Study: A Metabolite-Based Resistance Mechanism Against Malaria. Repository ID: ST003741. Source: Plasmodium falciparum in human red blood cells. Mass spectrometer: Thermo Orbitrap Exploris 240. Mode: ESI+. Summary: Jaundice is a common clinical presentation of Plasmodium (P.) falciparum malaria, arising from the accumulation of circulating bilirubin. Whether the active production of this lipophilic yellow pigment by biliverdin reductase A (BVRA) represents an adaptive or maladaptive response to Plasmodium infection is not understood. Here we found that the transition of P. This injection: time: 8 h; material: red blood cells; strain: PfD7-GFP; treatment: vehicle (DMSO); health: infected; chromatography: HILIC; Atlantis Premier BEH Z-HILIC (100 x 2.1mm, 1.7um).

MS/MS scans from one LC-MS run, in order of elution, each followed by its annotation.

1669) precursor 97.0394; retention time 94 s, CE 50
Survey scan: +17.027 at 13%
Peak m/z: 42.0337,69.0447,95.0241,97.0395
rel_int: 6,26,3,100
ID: Likely formula C4H4N2O ([M+H]+, ion C4H5N2O+).
Peak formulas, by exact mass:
- 42.0337: C2H4N+ (loss of C2HNO)
- 69.0447: C3H5N2+ (loss of CO)
- 97.0395: C4H5N2O+ precursor
Ranked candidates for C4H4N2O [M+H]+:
- 1H-imidazole-5-carbaldehyde, O=Cc1cnc[nH]1 (0.49)
- something else (0.51)

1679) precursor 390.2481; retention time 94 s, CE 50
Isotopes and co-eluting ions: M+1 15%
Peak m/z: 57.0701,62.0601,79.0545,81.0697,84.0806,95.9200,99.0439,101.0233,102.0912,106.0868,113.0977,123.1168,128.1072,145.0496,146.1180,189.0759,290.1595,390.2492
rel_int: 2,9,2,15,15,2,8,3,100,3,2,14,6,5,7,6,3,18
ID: Ion formula probably C19H36NO7+.
Peak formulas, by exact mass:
- 62.0601: C2H8NO+
- 81.0697: C6H9+
- 84.0806: C5H10N+
- 99.0439: C5H7O2+
- 102.0912: C5H12NO+
- 123.1168: C9H15+
- 128.1072: C7H14NO+
- 145.0496: C6H9O4+
- 146.1180: C7H16NO2+
- 189.0759: C8H13O5+
- 390.2492: C19H36NO7+ precursor

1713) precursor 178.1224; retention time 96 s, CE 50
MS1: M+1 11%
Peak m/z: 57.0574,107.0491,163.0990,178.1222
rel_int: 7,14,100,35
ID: Composition C11H16NO+; not identified further.
Peak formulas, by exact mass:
- 107.0491: C7H7O+ (loss of C4H9N)
- 163.0990: C10H13NO+•
- 178.1222: C11H16NO+ precursor

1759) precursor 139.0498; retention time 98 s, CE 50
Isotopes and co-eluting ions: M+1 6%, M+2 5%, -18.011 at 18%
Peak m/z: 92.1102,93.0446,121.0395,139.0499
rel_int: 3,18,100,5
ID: Likely formula C6H6N2O2 ([M+H]+, ion C6H7N2O2+).
Peak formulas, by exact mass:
- 93.0446: C5H5N2+ (loss of CH2O2)
- 121.0395: C6H5N2O+ (loss of H2O)
- 139.0499: C6H7N2O2+ precursor
Ranked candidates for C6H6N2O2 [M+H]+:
- Urocanic acid, O=C(O)C=Cc1cnc[nH]1 (0.43)
- 2-aminonicotinic acid, Nc1ncccc1C(=O)O (0.03)
- something else (0.54)

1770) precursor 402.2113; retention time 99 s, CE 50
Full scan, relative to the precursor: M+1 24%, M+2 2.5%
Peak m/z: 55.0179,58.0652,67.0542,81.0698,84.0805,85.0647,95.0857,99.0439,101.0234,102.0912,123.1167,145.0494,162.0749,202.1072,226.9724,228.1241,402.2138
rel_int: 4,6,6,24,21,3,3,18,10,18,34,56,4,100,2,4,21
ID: Composition C19H32NO8+; not identified further.
Peak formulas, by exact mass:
- 55.0179: C3H3O+
- 58.0652: C3H8N+
- 67.0542: C5H7+
- 81.0698: C6H9+
- 84.0805: C5H10N+
- 99.0439: C5H7O2+
- 101.0234: C4H5O3+
- 102.0912: C5H12NO+
- 123.1167: C9H15+
- 145.0494: C6H9O4+
- 202.1072: C9H16NO4+
- 402.2138: C19H32NO8+ precursor

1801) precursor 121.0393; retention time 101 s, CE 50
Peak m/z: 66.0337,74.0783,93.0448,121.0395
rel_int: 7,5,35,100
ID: Composition C6H5N2O+; not identified further.
Peak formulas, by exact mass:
- 66.0337: C4H4N+ (loss of C2HNO)
- 93.0448: C5H5N2+ (loss of CO)
- 121.0395: C6H5N2O+ precursor

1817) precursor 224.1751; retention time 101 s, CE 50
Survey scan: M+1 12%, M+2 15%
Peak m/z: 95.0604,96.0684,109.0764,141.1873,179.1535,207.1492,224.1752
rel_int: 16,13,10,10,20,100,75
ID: Composition C12H22N3O+; not identified further.
Peak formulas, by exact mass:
- 95.0604: C5H7N2+
- 109.0764: C6H9N2+
- 179.1535: C11H19N2+ (loss of CH3NO)
- 207.1492: C12H19N2O+ (loss of NH3)
- 224.1752: C12H22N3O+ precursor

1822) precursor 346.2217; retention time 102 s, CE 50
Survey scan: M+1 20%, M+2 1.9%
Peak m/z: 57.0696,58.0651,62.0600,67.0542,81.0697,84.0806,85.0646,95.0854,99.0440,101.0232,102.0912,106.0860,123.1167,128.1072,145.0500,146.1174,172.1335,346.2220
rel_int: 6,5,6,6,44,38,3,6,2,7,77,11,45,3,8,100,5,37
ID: Composition C17H32NO6+; not identified further.
Peak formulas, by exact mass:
- 57.0696: C4H9+
- 58.0651: C3H8N+
- 62.0600: C2H8NO+
- 67.0542: C5H7+
- 81.0697: C6H9+
- 84.0806: C5H10N+
- 95.0854: C7H11+
- 101.0232: C4H5O3+
- 102.0912: C5H12NO+
- 106.0860: C4H12NO2+
- 123.1167: C9H15+
- 145.0500: C6H9O4+
- 146.1174: C7H16NO2+
- 172.1335: C9H18NO2+
- 346.2220: C17H32NO6+ precursor

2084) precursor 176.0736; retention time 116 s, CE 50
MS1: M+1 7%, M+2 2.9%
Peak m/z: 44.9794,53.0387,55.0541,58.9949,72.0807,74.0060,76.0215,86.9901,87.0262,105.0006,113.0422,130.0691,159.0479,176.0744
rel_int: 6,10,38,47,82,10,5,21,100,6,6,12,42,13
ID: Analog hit: S-allyl-L-cysteine | C=CCSCC(N)C(=O)O | [M+H]+ | delta +14.0157 | +CH2. Likely C7H13NO2S, observed as [M+H]+. The link is tentative.
Peak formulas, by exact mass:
- 44.9794: CHS+
- 55.0541: C4H7+
- 58.9949: C2H3S+
- 74.0060: C2H4NS+
- 86.9901: C3H3OS+ (loss of C4H11NO)
- 87.0262: C4H7S+ (loss of C3H7NO2)
- 113.0422: C6H9S+ (loss of CH5NO2)
- 130.0691: C6H12NS+ (loss of CH2O2)
- 159.0479: C7H11O2S+ (loss of NH3)
- 176.0744: C7H14NO2S+ precursor

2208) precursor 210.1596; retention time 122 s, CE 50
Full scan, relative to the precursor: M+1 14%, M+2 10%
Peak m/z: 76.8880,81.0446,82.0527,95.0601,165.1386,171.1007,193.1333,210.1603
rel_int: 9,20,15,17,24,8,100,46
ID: Likely formula C11H19N3O ([M+H]+, ion C11H20N3O+).
Peak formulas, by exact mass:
- 81.0446: C4H5N2+
- 95.0601: C5H7N2+
- 165.1386: C10H17N2+ (loss of CH3NO)
- 193.1333: C11H17N2O+ (loss of NH3)
- 210.1603: C11H20N3O+ precursor

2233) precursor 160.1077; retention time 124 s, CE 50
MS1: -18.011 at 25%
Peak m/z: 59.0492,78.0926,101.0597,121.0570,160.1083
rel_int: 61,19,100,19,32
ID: Likely formula C6H13N3O2 ([M+H]+, ion C6H14N3O2+).
Peak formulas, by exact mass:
- 59.0492: C3H7O+
- 101.0597: C5H9O2+ (loss of CH5N3)
- 160.1083: C6H14N3O2+ precursor
Ranked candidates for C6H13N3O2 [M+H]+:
- Guanidinobutyric acid methyl ester, COC(=O)CCCNC(=N)N (0.42)
- delta-guanidinovaleric acid, N=C(N)NCCCCC(=O)O (0.14)
- 3-(diaminomethylideneamino)propyl acetate, CC(=O)OCCCNC(=N)N (in silico) (0.03)
- something else (0.41)

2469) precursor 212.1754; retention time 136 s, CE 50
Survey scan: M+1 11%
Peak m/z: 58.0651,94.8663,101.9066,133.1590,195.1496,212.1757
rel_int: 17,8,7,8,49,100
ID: Composition C11H22N3O+; not identified further.
Peak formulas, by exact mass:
- 58.0651: C3H8N+
- 195.1496: C11H19N2O+ (loss of NH3)
- 212.1757: C11H22N3O+ precursor

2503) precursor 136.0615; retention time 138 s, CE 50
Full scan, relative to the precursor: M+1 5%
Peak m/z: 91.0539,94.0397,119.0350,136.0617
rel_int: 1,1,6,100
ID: Composition C5H6N5+; not identified further.
Peak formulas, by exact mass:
- 94.0397: C4H4N3+ (loss of CH2N2)
- 119.0350: C5H3N4+ (loss of NH3)
- 136.0617: C5H6N5+ precursor

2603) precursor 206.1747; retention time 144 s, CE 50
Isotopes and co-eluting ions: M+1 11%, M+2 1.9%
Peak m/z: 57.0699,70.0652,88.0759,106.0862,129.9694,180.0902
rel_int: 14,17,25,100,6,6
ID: Composition C10H24NO3+; not identified further. Class: Organonitrogen compounds.
Peak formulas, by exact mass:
- 57.0699: C4H9+
- 70.0652: C4H8N+
- 88.0759: C4H10NO+
- 106.0862: C4H12NO2+

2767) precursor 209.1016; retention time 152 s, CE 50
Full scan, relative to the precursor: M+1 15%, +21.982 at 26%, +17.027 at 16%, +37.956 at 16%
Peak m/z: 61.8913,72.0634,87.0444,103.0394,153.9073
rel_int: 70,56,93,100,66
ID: Composition C8H17O6+; not identified further.
Peak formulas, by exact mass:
- 87.0444: C4H7O2+
- 103.0394: C4H7O3+

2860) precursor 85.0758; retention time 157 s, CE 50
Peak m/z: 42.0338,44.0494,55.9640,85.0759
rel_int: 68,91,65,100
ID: Composition C4H9N2+; not identified further.
Peak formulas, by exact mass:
- 42.0338: C2H4N+ (loss of C2H5N)
- 44.0494: C2H6N+ (loss of C2H3N)
- 85.0759: C4H9N2+ precursor

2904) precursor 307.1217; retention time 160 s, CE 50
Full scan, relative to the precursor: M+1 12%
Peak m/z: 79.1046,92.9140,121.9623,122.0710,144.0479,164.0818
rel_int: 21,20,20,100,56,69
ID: Likely formula C14H19N4O2S ([M]+, ion C14H19N4O2S+). Class: Diazines.
Peak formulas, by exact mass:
- 122.0710: C6H8N3+
- 144.0479: C6H10NOS+
- 164.0818: C8H10N3O+
Ranked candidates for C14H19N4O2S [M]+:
- CC(=O)Nc1nc(C)ncc1C[n+]1csc(CCO)c1C (in silico) (0.20)
- CC(=O)OCCc1sc[n+](Cc2cnc(C)nc2N)c1C (0.09)
- CC(=O)Nc1ccc(C[n+]2csc(CCO)c2C)c(N)n1 (0.03)
- something else (0.68)

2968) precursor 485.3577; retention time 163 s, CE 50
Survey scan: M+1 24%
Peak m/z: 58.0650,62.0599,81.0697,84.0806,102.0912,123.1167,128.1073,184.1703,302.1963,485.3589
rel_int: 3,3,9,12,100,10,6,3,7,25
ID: Composition C26H49N2O6+; not identified further.
Peak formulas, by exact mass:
- 81.0697: C6H9+
- 84.0806: C5H10N+
- 102.0912: C5H12NO+
- 123.1167: C9H15+
- 128.1073: C7H14NO+
- 302.1963: C15H28NO5+
- 485.3589: C26H49N2O6+ precursor

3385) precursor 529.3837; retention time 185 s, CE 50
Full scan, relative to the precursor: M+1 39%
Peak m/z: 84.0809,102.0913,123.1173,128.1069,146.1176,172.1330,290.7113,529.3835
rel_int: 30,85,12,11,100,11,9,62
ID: Likely formula C28H52N2O7 ([M+H]+, ion C28H53N2O7+).
Peak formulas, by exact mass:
- 84.0809: C5H10N+
- 102.0913: C5H12NO+
- 123.1173: C9H15+
- 128.1069: C7H14NO+
- 146.1176: C7H16NO2+
- 172.1330: C9H18NO2+
- 529.3835: C28H53N2O7+ precursor

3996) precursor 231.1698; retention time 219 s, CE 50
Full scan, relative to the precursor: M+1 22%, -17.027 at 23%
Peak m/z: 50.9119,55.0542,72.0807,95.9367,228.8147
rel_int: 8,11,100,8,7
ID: Likely formula C11H22N2O3 ([M+H]+, ion C11H23N2O3+).
Peak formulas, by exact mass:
- 55.0542: C4H7+
- 72.0807: C4H10N+
Ranked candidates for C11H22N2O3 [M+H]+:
- ValylIsoleucine, CCC(C)C(NC(=O)C(N)C(C)C)C(=O)O (0.29)
- Valylleucine, CC(C)CC(NC(=O)C(N)C(C)C)C(=O)O (0.13)
- something else (0.58)
